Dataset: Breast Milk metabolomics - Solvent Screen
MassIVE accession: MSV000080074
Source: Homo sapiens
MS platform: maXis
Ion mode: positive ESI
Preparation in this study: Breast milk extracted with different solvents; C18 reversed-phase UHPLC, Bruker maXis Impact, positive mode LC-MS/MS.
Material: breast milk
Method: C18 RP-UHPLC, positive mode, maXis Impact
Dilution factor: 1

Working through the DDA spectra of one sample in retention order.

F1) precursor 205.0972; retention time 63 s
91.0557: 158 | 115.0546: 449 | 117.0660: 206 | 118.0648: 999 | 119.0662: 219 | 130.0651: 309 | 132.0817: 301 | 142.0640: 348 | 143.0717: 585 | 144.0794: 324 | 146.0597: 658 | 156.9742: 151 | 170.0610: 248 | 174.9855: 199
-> C11H12N2O2, [M+H]+: Tryptophan or an isomer (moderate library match). NC(Cc1c[nH]c2ccccc12)C(=O)O. (Organoheterocyclic compounds > Indoles and derivatives).
Peak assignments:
115.0546 = C9H7+ (C2H6N2O2 lost)
117.0660 = C4H9N2O2+ (C7H4 lost)
118.0648 = C8H8N+ (C3H5NO2 lost)
130.0651 = C9H8N+ (C2H5NO2 lost)
132.0817 = C9H10N+ (C2H3NO2 lost)
142.0640 = C10H8N+ (CH5NO2 lost)
144.0794 = C10H10N+ (CH3NO2 lost)
146.0597 = C9H8NO+ (C2H5NO lost)
170.0610 = C11H8NO+ (H2O + NH3 lost)

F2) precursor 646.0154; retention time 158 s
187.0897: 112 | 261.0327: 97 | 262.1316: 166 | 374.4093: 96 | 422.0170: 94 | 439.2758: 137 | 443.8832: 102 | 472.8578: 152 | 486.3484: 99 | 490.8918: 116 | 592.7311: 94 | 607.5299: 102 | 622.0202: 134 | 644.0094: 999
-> No annotation.

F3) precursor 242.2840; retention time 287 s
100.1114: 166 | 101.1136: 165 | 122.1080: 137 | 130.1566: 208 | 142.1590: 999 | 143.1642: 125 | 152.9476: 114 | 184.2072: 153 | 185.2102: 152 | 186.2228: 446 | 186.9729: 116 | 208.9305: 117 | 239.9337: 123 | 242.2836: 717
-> Composition C16H36N+; not identified further. Class: Organonitrogen compounds.
Peak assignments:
100.1114 = C6H14N+
142.1590 = C9H20N+
184.2072 = C12H26N+ (C4H10 lost)
186.2228 = C12H28N+ (C4H8 lost)
242.2836 = C16H36N+ (precursor)

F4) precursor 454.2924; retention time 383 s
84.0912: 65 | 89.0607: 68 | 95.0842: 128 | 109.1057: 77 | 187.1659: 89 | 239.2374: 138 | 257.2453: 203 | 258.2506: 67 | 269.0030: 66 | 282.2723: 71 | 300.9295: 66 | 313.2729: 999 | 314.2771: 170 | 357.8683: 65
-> lysophosphatidylethanolamine; LPE 16:0; C21H44NO7P; [M+H]+.
Peak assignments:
89.0607 = C4H9O2+
95.0842 = C7H11+
239.2374 = C16H31O+
257.2453 = C16H33O2+
313.2729 = C19H37O3+

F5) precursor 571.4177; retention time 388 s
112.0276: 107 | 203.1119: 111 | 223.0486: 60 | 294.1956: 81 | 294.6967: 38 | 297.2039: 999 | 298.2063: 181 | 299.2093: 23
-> Composition C30H60NaO8+; not identified further. Class: Glycerolipids.

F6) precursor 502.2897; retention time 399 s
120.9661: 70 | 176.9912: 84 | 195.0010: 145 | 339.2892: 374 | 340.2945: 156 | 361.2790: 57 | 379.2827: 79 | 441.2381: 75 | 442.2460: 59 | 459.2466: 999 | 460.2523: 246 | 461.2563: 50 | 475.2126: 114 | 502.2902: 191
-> [M+Na]+ of C23H46NO7P. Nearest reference: LPE 18:1; the fit is partial. Belongs to lysophosphatidylethanolamine.
Peak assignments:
176.9912 = C3H7NaO5P+
379.2827 = C21H40NaO4+
441.2381 = C21H39NaO6P+ (C2H7NO lost)
459.2466 = C21H41NaO7P+ (C2H5N lost)
502.2902 = C23H46NNaO7P+ (precursor)

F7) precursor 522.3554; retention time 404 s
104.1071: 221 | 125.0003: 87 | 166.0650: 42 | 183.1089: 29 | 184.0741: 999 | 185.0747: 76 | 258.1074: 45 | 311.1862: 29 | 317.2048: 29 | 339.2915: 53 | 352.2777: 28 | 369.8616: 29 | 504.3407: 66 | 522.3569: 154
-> Lipid: LPC 18:1 (C26H52NO7P, [M+H]+).
Peak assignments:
104.1071 = C5H14NO+
125.0003 = C2H6O4P+
166.0650 = C12H8N+
258.1074 = C8H21NO6P+
504.3407 = C26H51NO6P+ (H2O lost)
522.3569 = C26H53NO7P+ (precursor)

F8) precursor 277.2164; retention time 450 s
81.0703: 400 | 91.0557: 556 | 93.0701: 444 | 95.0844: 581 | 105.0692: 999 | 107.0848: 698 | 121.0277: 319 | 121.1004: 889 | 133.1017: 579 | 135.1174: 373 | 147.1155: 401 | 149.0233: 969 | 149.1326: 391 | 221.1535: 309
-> Composition C18H29O2+; not identified further. Class: Fatty Acyls.
Peak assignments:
81.0703 = C6H9+
91.0557 = C7H7+
93.0701 = C7H9+
95.0844 = C7H11+
105.0692 = C8H9+
107.0848 = C8H11+
121.0277 = C7H5O2+
121.1004 = C9H13+
133.1017 = C10H13+
135.1174 = C10H15+
147.1155 = C11H15+
149.1326 = C11H17+
221.1535 = C14H21O2+ (C4H8 lost)
